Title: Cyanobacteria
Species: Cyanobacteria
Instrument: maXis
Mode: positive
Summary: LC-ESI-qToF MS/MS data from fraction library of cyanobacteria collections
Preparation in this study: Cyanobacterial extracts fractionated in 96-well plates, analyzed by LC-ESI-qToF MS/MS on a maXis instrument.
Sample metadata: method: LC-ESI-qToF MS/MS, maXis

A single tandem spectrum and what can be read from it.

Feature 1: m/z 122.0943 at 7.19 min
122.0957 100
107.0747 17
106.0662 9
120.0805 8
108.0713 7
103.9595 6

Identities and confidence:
1 (122.0943): Likely formula C8H11N ([M+H]+, ion C8H12N+).
Possible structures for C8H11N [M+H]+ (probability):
32% N,N-Dimethylaniline, CN(C)c1ccccc1
68% other
Fragment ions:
122.0957: C8H12N+ (precursor)
106.0662: C7H8N+ (CH4 lost)
